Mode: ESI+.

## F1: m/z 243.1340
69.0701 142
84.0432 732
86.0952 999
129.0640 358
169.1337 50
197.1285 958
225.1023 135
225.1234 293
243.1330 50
The ion is C11H19N2O4+. Another ion of the same compound would help confirm this. (p = 0.98). Eluted at 498 s.
Peak formulas, by exact mass: 243.1330: C11H19N2O4+ (precursor); 225.1234: C11H17N2O3+; 197.1285: C10H17N2O2+; 169.1337: C9H17N2O+; 86.0952: C5H12N+; 84.0432: C4H6NO+; 69.0701: C5H9+

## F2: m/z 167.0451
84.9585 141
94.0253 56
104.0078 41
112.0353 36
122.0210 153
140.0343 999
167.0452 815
C7H7N2O3+; most likely C7H6N2O3 as [M+H]+. No structure assigned. Likely class: Pyridines and derivatives. (p = 0.98). Eluted at 424 s.
Peak formulas, by exact mass: 167.0452: C7H7N2O3+ (precursor); 140.0343: C6H6NO3+
Chance of each structure for C7H6N2O3 [M+H]+: 6-carbamoylpyridine-2-carboxylic acid, NC(=O)c1cccc(C(=O)O)n1 (12%); 2-carbamoylpyridine-4-carboxylic acid, NC(=O)c1cc(C(=O)O)ccn1 (8%); something else (80%)

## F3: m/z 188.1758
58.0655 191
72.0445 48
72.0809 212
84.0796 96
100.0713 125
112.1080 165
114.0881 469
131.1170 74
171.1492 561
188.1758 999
Best structure, with high confidence: N8-Acetylspermidine, CC(=O)NCCCCNCCCN (C9H21N3O, [M+H]+). Likely class: Carboximidic acids and derivatives. (p = 0.96). Eluted at 428 s.
Peak formulas, by exact mass: 188.1758: C9H22N3O+ (precursor); 171.1492: C9H19N2O+; 131.1170: C6H15N2O+; 84.0796: C5H10N+; 72.0809: C4H10N+; 72.0445: C3H6NO+; 58.0655: C3H8N+
Chance of each structure for C9H21N3O [M+H]+: N8-Acetylspermidine, CC(=O)NCCCCNCCCN (96%); something else (4%)

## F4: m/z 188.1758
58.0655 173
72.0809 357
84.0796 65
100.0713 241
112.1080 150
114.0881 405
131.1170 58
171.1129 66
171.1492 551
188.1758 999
Best structure, with high confidence: N8-Acetylspermidine, CC(=O)NCCCCNCCCN (C9H21N3O, [M+H]+). (p = 0.96). Eluted at 390 s.
Peak formulas, by exact mass: 188.1758: C9H22N3O+ (precursor); 171.1492: C9H19N2O+; 131.1170: C6H15N2O+; 84.0796: C5H10N+; 72.0809: C4H10N+; 58.0655: C3H8N+
Chance of each structure for C9H21N3O [M+H]+: N8-Acetylspermidine, CC(=O)NCCCCNCCCN (96%); something else (4%)

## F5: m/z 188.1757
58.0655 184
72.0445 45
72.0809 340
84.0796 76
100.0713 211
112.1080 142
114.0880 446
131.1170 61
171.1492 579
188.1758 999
Best structure, with high confidence: N8-Acetylspermidine, CC(=O)NCCCCNCCCN (C9H21N3O, [M+H]+). (p = 0.96). Eluted at 400 s.
Peak formulas, by exact mass: 188.1758: C9H22N3O+ (precursor); 171.1492: C9H19N2O+; 131.1170: C6H15N2O+; 84.0796: C5H10N+; 72.0809: C4H10N+; 72.0445: C3H6NO+; 58.0655: C3H8N+
Chance of each structure for C9H21N3O [M+H]+: N8-Acetylspermidine, CC(=O)NCCCCNCCCN (96%); something else (4%)

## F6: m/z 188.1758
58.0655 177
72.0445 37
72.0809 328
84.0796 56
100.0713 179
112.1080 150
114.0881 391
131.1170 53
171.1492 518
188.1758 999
Best structure, with high confidence: N8-Acetylspermidine, CC(=O)NCCCCNCCCN (C9H21N3O, [M+H]+). (p = 0.96). Eluted at 395 s.
Peak formulas, by exact mass: 188.1758: C9H22N3O+ (precursor); 171.1492: C9H19N2O+; 131.1170: C6H15N2O+; 84.0796: C5H10N+; 72.0809: C4H10N+; 72.0445: C3H6NO+; 58.0655: C3H8N+
Chance of each structure for C9H21N3O [M+H]+: N8-Acetylspermidine, CC(=O)NCCCCNCCCN (96%); something else (4%)

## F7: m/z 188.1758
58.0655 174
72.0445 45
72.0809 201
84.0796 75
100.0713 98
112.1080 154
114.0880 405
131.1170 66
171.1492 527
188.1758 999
Best structure, with high confidence: N8-Acetylspermidine, CC(=O)NCCCCNCCCN (C9H21N3O, [M+H]+). (p = 0.96). Eluted at 433 s.
Peak formulas, by exact mass: 188.1758: C9H22N3O+ (precursor); 171.1492: C9H19N2O+; 131.1170: C6H15N2O+; 84.0796: C5H10N+; 72.0809: C4H10N+; 72.0445: C3H6NO+; 58.0655: C3H8N+
Chance of each structure for C9H21N3O [M+H]+: N8-Acetylspermidine, CC(=O)NCCCCNCCCN (96%); something else (4%)

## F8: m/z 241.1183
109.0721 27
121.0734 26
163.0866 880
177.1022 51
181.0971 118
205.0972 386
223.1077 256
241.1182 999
C11H17N2O4+; most likely C11H16N2O4 as [M+H]+. No structure assigned. (p = 0.91). Eluted at 393 s.
Peak formulas, by exact mass: 241.1182: C11H17N2O4+ (precursor); 223.1077: C11H15N2O3+; 205.0972: C11H13N2O2+; 181.0971: C9H13N2O2+; 177.1022: C10H13N2O+; 163.0866: C9H11N2O+

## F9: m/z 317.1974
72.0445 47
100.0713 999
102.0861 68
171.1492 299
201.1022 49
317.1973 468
Unassigned. Eluted at 498 s.

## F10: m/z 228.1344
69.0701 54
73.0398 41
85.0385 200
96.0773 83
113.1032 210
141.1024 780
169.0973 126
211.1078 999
C10H18N3O3+; most likely C10H17N3O3 as [M+H]+. No structure assigned. (p = 0.90). Eluted at 424 s.
Peak formulas, by exact mass: 211.1078: C10H15N2O3+; 169.0973: C8H13N2O2+; 141.1024: C7H13N2O+; 85.0385: C3H5N2O+; 73.0398: C2H5N2O+; 69.0701: C5H9+
Chance of each structure for C10H17N3O3 [M+H]+: Cordycedipeptide A, CCC(C)C1NC(=O)C(CC(N)=O)NC1=O (36%); CC(C)CC1NC(=O)C(CC(N)=O)NC1=O (20%); something else (44%)

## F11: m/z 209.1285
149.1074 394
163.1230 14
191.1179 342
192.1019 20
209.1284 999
The ion is C11H17N2O2+. (p = 1.00). Eluted at 435 s.
Peak formulas, by exact mass: 209.1284: C11H17N2O2+ (precursor); 192.1019: C11H14NO2+; 191.1179: C11H15N2O+; 149.1074: C9H13N2+

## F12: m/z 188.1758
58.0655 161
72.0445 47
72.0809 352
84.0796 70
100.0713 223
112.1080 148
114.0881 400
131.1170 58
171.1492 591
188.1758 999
Best structure, with high confidence: N8-Acetylspermidine, CC(=O)NCCCCNCCCN (C9H21N3O, [M+H]+). (p = 0.96). Eluted at 419 s.
Peak formulas, by exact mass: 188.1758: C9H22N3O+ (precursor); 171.1492: C9H19N2O+; 131.1170: C6H15N2O+; 84.0796: C5H10N+; 72.0809: C4H10N+; 72.0445: C3H6NO+; 58.0655: C3H8N+
Chance of each structure for C9H21N3O [M+H]+: N8-Acetylspermidine, CC(=O)NCCCCNCCCN (96%); something else (4%)

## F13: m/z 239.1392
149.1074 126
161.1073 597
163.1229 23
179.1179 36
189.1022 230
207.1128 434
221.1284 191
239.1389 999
C12H19N2O3+; most likely C12H18N2O3 as [M+H]+. No structure assigned. (p = 0.90). Eluted at 431 s.
Peak formulas, by exact mass: 239.1389: C12H19N2O3+ (precursor); 221.1284: C12H17N2O2+; 207.1128: C11H15N2O2+; 189.1022: C11H13N2O+; 179.1179: C10H15N2O+; 161.1073: C10H13N2+; 149.1074: C9H13N2+

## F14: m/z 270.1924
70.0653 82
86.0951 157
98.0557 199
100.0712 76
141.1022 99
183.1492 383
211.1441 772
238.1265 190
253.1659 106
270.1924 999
C12H24N5O2+; most likely C12H23N5O2 as [M+H]+. No structure assigned. (p = 0.96). Eluted at 455 s.
Peak formulas, by exact mass: 270.1924: C12H24N5O2+ (precursor); 253.1659: C12H21N4O2+; 211.1441: C11H19N2O2+; 183.1492: C10H19N2O+; 141.1022: C7H13N2O+; 86.0951: C5H12N+; 70.0653: C4H8N+
Chance of each structure for C12H23N5O2 [M+H]+: cyclo(L-Leu-Arg), CC(C)CC1NC(=O)C(CCCNC(=N)N)NC1=O (44%); CCC(C)C1NC(=O)C(CCCNC(=N)N)NC1=O (in silico) (7%); something else (49%)

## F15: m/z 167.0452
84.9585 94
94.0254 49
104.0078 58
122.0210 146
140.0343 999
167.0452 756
C7H7N2O3+; most likely C7H6N2O3 as [M+H]+. No structure assigned. (p = 0.97). Eluted at 419 s.
Peak formulas, by exact mass: 167.0452: C7H7N2O3+ (precursor); 140.0343: C6H6NO3+
Chance of each structure for C7H6N2O3 [M+H]+: 6-carbamoylpyridine-2-carboxylic acid, NC(=O)c1cccc(C(=O)O)n1 (12%); 2-carbamoylpyridine-4-carboxylic acid, NC(=O)c1cc(C(=O)O)ccn1 (8%); something else (80%)

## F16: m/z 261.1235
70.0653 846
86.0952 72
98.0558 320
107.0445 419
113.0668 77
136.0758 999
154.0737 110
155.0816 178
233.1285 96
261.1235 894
Neutral formula C14H16N2O3 ([M+H]+); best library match cyclo(tyrosyl-prolyl), SMILES O=C1C(Cc2ccc(O)cc2)N=C(O)C2CCCN12. Eluted at 499 s.
Peak formulas, by exact mass: 261.1235: C14H17N2O3+ (precursor); 233.1285: C13H17N2O2+; 155.0816: C7H11N2O2+; 154.0737: C7H10N2O2+•; 136.0758: C8H10NO+ tyrosine immonium; 107.0445: C2H7N2O3+; 70.0653: C4H8N+ pyrrolinium (proline/pyrrolidine immonium)

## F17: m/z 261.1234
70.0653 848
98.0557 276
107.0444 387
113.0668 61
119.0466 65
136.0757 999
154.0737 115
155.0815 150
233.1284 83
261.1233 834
C14H16N2O3, seen as [M+H]+. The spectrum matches cyclo(tyrosyl-prolyl), O=C1C(Cc2ccc(O)cc2)N=C(O)C2CCCN12 (MSI level 2). Eluted at 489 s.
Peak formulas, by exact mass: 261.1233: C14H17N2O3+ (precursor); 233.1284: C13H17N2O2+; 155.0815: C7H11N2O2+; 154.0737: C7H10N2O2+•; 136.0757: C8H10NO+ tyrosine immonium; 107.0444: C2H7N2O3+; 70.0653: C4H8N+ pyrrolinium (proline/pyrrolidine immonium)

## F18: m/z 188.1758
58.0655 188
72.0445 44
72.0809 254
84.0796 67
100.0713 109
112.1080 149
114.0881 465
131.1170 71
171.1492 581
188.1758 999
Best structure, with high confidence: N8-Acetylspermidine, CC(=O)NCCCCNCCCN (C9H21N3O, [M+H]+). (p = 0.96). Eluted at 438 s.
Peak formulas, by exact mass: 188.1758: C9H22N3O+ (precursor); 171.1492: C9H19N2O+; 131.1170: C6H15N2O+; 84.0796: C5H10N+; 72.0809: C4H10N+; 72.0445: C3H6NO+; 58.0655: C3H8N+
Chance of each structure for C9H21N3O [M+H]+: N8-Acetylspermidine, CC(=O)NCCCCNCCCN (96%); something else (4%)

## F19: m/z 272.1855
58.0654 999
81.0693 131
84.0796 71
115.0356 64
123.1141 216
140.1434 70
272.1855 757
C14H26NO4+; most likely C14H25NO4 as [M+H]+. No structure assigned. Likely class: Fatty Acyls. (p = 0.98). Eluted at 505 s.
Peak formulas, by exact mass: 272.1855: C14H26NO4+ (precursor); 140.1434: C9H18N+; 84.0796: C5H10N+; 81.0693: C6H9+; 58.0654: C3H8N+
Chance of each structure for C14H25NO4 [M+H]+: COC(=O)CCC(=O)OC1CC(C)(C)NC(C)(C)C1 (25%); CC1(C)CC(OC(=O)CCCC(=O)O)CC(C)(C)N1 (23%); CC(CC(=O)OC1CC(C)(C)NC(C)(C)C1)C(=O)O (4%); something else (48%)

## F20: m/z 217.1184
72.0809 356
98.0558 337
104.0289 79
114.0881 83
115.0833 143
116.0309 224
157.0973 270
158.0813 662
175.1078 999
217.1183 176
C9H17N2O4+; most likely C9H16N2O4 as [M+H]+. No structure assigned. Likely class: Carboxylic acids and derivatives. (p = 0.96). Eluted at 441 s.
Peak formulas, by exact mass: 217.1183: C9H17N2O4+ (precursor); 175.1078: C7H15N2O3+; 158.0813: C7H12NO3+; 157.0973: C7H13N2O2+; 72.0809: C4H10N+

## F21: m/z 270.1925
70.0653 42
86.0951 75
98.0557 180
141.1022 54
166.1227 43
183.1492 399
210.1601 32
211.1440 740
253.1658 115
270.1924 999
C12H24N5O2+; most likely C12H23N5O2 as [M+H]+. No structure assigned. (p = 0.99). Eluted at 444 s.
Peak formulas, by exact mass: 270.1924: C12H24N5O2+ (precursor); 253.1658: C12H21N4O2+; 211.1440: C11H19N2O2+; 210.1601: C11H20N3O+; 183.1492: C10H19N2O+; 166.1227: C10H16NO+; 141.1022: C7H13N2O+; 86.0951: C5H12N+; 70.0653: C4H8N+
Chance of each structure for C12H23N5O2 [M+H]+: cyclo(L-Leu-Arg), CC(C)CC1NC(=O)C(CCCNC(=N)N)NC1=O (44%); CCC(C)C1NC(=O)C(CCCNC(=N)N)NC1=O (in silico) (7%); something else (49%)

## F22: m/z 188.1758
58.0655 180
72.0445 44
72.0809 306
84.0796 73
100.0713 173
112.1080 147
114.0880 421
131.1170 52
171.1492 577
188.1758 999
Best structure, with high confidence: N8-Acetylspermidine, CC(=O)NCCCCNCCCN (C9H21N3O, [M+H]+). Likely class: Carboximidic acids and derivatives. (p = 0.96). Eluted at 405 s.
Peak formulas, by exact mass: 188.1758: C9H22N3O+ (precursor); 171.1492: C9H19N2O+; 131.1170: C6H15N2O+; 84.0796: C5H10N+; 72.0809: C4H10N+; 72.0445: C3H6NO+; 58.0655: C3H8N+
Chance of each structure for C9H21N3O [M+H]+: N8-Acetylspermidine, CC(=O)NCCCCNCCCN (96%); something else (4%)

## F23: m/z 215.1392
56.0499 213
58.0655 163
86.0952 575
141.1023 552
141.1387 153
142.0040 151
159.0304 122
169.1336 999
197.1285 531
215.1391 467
C10H19N2O3+; most likely C10H18N2O3 as [M+H]+. No structure assigned. (p = 0.96). Eluted at 424 s.
Peak formulas, by exact mass: 215.1391: C10H19N2O3+ (precursor); 197.1285: C10H17N2O2+; 169.1336: C9H17N2O+; 141.1387: C8H17N2+; 141.1023: C7H13N2O+; 86.0952: C5H12N+; 58.0655: C3H8N+; 56.0499: C3H6N+
Chance of each structure for C10H18N2O3 [M+H]+: CC(C)CC1NC(=O)C(C(C)O)NC1=O (23%); 3-butan-2-yl-6-(1-hydroxyethyl)piperazine-2,5-dione, CCC(C)C1NC(=O)C(C(C)O)NC1=O (in silico) (10%); CC(C)CC1NC(C(C)C(=O)O)NC1=O (3%); something else (64%)

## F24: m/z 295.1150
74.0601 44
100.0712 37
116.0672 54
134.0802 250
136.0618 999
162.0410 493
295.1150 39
C11H15N6O4+; most likely C11H14N6O4 as [M+H]+. No structure assigned. (p = 0.99). Eluted at 491 s.
Peak formulas, by exact mass: 295.1150: C11H15N6O4+ (precursor); 162.0410: C6H4N5O+; 136.0618: C5H6N5+; 134.0802: C5H12NO3+; 74.0601: C3H8NO+
Chance of each structure for C11H14N6O4 [M+H]+: COC(=O)C(NC(=O)Nc1ncnc2nc[nH]c12)C(C)O (in silico) (21%); something else (79%)

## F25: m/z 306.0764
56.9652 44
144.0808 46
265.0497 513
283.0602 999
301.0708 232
Unknown. Eluted at 412 s.

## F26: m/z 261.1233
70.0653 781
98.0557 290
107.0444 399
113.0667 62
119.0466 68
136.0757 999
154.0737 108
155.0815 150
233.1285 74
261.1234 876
Level 2: cyclo(tyrosyl-prolyl) | C14H16N2O3 | [M+H]+ | O=C1C(Cc2ccc(O)cc2)N=C(O)C2CCCN12. Eluted at 495 s.
Peak formulas, by exact mass: 261.1234: C14H17N2O3+ (precursor); 233.1285: C13H17N2O2+; 155.0815: C7H11N2O2+; 154.0737: C7H10N2O2+•; 136.0757: C8H10NO+ tyrosine immonium; 107.0444: C2H7N2O3+; 70.0653: C4H8N+ pyrrolinium (proline/pyrrolidine immonium)

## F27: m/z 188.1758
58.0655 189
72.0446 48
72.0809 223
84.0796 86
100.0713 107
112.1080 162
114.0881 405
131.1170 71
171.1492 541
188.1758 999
Best structure, with high confidence: N8-Acetylspermidine, CC(=O)NCCCCNCCCN (C9H21N3O, [M+H]+). (p = 0.96). Eluted at 424 s.
Peak formulas, by exact mass: 188.1758: C9H22N3O+ (precursor); 171.1492: C9H19N2O+; 131.1170: C6H15N2O+; 84.0796: C5H10N+; 72.0809: C4H10N+; 72.0446: C3H6NO+; 58.0655: C3H8N+
Chance of each structure for C9H21N3O [M+H]+: N8-Acetylspermidine, CC(=O)NCCCCNCCCN (96%); something else (4%)

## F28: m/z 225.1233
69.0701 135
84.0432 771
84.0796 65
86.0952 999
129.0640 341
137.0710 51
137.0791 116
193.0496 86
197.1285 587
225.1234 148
The ion is C11H17N2O3+. Another ion of the same compound would help confirm this. (p = 0.95). Eluted at 467 s.
Peak formulas, by exact mass: 225.1234: C11H17N2O3+ (precursor); 197.1285: C10H17N2O2+; 137.0710: C7H9N2O+; 86.0952: C5H12N+; 84.0796: C5H10N+; 84.0432: C4H6NO+; 69.0701: C5H9+

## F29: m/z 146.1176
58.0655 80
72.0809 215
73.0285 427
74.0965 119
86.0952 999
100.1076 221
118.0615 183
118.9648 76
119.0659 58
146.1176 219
The ion is C7H16NO2+. (p = 1.00). Eluted at 434 s.
Peak formulas, by exact mass: 146.1176: C7H16NO2+ (precursor); 86.0952: C5H12N+; 74.0965: C4H12N+; 73.0285: C3H5O2+; 72.0809: C4H10N+; 58.0655: C3H8N+

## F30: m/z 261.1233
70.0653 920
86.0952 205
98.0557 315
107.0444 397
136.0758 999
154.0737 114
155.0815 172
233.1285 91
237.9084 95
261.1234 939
C14H16N2O3, seen as [M+H]+. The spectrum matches cyclo(tyrosyl-prolyl), O=C1C(Cc2ccc(O)cc2)N=C(O)C2CCCN12 (MSI level 2). No standard was run, so an isomer is possible. Eluted at 509 s.
Peak formulas, by exact mass: 261.1234: C14H17N2O3+ (precursor); 233.1285: C13H17N2O2+; 155.0815: C7H11N2O2+; 154.0737: C7H10N2O2+•; 136.0758: C8H10NO+ tyrosine immonium; 107.0444: C2H7N2O3+; 70.0653: C4H8N+ pyrrolinium (proline/pyrrolidine immonium)

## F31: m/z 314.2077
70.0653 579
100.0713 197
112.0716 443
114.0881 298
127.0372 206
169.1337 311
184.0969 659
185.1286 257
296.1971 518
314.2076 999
The ion is C15H28N3O4+. (p = 0.98). Eluted at 410 s.
Peak formulas, by exact mass: 314.2076: C15H28N3O4+ (precursor); 185.1286: C9H17N2O2+; 184.0969: C9H14NO3+; 169.1337: C9H17N2O+; 127.0372: C4H5N3O2+•; 70.0653: C4H8N+

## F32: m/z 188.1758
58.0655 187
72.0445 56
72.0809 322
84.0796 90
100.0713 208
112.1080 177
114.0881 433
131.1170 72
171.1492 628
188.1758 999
Best structure, with high confidence: N8-Acetylspermidine, CC(=O)NCCCCNCCCN (C9H21N3O, [M+H]+). Likely class: Carboximidic acids and derivatives. (p = 0.96). Eluted at 415 s.
Peak formulas, by exact mass: 188.1758: C9H22N3O+ (precursor); 171.1492: C9H19N2O+; 131.1170: C6H15N2O+; 84.0796: C5H10N+; 72.0809: C4H10N+; 72.0445: C3H6NO+; 58.0655: C3H8N+
Chance of each structure for C9H21N3O [M+H]+: N8-Acetylspermidine, CC(=O)NCCCCNCCCN (96%); something else (4%)

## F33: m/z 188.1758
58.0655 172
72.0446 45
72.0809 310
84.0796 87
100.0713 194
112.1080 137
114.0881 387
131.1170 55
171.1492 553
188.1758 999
Best structure, with high confidence: N8-Acetylspermidine, CC(=O)NCCCCNCCCN (C9H21N3O, [M+H]+). (p = 0.96). Eluted at 409 s.
Peak formulas, by exact mass: 188.1758: C9H22N3O+ (precursor); 171.1492: C9H19N2O+; 131.1170: C6H15N2O+; 84.0796: C5H10N+; 72.0809: C4H10N+; 72.0446: C3H6NO+; 58.0655: C3H8N+
Chance of each structure for C9H21N3O [M+H]+: N8-Acetylspermidine, CC(=O)NCCCCNCCCN (96%); something else (4%)

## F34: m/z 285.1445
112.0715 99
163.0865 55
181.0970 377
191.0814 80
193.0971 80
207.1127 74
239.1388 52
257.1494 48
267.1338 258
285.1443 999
C13H21N2O5+; most likely C13H20N2O5 as [M+H]+. No structure assigned. (p = 0.88). Eluted at 493 s.
Peak formulas, by exact mass: 285.1443: C13H21N2O5+ (precursor); 267.1338: C13H19N2O4+; 257.1494: C12H21N2O4+; 239.1388: C12H19N2O3+; 207.1127: C11H15N2O2+; 193.0971: C10H13N2O2+; 191.0814: C10H11N2O2+; 181.0970: C9H13N2O2+; 163.0865: C9H11N2O+

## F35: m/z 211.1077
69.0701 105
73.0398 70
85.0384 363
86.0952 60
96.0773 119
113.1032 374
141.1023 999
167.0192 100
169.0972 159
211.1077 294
The ion is C10H15N2O3+. Another ion of the same compound would help confirm this. (p = 0.98). Eluted at 423 s.
Peak formulas, by exact mass: 211.1077: C10H15N2O3+ (precursor); 169.0972: C8H13N2O2+; 141.1023: C7H13N2O+; 86.0952: C5H12N+; 85.0384: C3H5N2O+; 73.0398: C2H5N2O+; 69.0701: C5H9+

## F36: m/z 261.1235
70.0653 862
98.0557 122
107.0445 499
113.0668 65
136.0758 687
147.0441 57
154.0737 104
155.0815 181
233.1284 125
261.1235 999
[M+H]+ of cyclo(tyrosyl-prolyl) (C14H16N2O3); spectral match. O=C1C(Cc2ccc(O)cc2)N=C(O)C2CCCN12 A positional isomer or stereoisomer could give the same spectrum. Eluted at 484 s.
Peak formulas, by exact mass: 261.1235: C14H17N2O3+ (precursor); 233.1284: C13H17N2O2+; 155.0815: C7H11N2O2+; 154.0737: C7H10N2O2+•; 147.0441: C9H7O2+; 136.0758: C8H10NO+ tyrosine immonium; 107.0445: C2H7N2O3+; 70.0653: C4H8N+ pyrrolinium (proline/pyrrolidine immonium)

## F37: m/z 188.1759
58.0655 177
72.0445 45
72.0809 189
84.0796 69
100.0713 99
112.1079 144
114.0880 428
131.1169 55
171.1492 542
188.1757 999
The ion is C9H22N3O+. (p = 1.00). Eluted at 452 s.
Peak formulas, by exact mass: 188.1757: C9H22N3O+ (precursor); 171.1492: C9H19N2O+; 131.1169: C6H15N2O+; 84.0796: C5H10N+; 72.0809: C4H10N+; 72.0445: C3H6NO+; 58.0655: C3H8N+

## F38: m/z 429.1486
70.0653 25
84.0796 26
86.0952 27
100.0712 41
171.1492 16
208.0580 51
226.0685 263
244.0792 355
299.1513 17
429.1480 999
The ion is C16H26N2NaO10+. (p = 0.99). Eluted at 438 s.
Peak formulas, by exact mass: 429.1480: C16H26N2NaO10+ (precursor); 244.0792: C8H15NNaO6+; 226.0685: C8H13NNaO5+; 208.0580: C8H11NNaO4+; 171.1492: C9H19N2O+; 86.0952: C5H12N+; 84.0796: C5H10N+; 70.0653: C4H8N+

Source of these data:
Sample origin: Caenorhabditis elegans
MS platform: Q Exactive HF
Material: spent medium (exo-metabolome)
Genotype: cest-33 mutant
Method: positive ion mode
Dataset: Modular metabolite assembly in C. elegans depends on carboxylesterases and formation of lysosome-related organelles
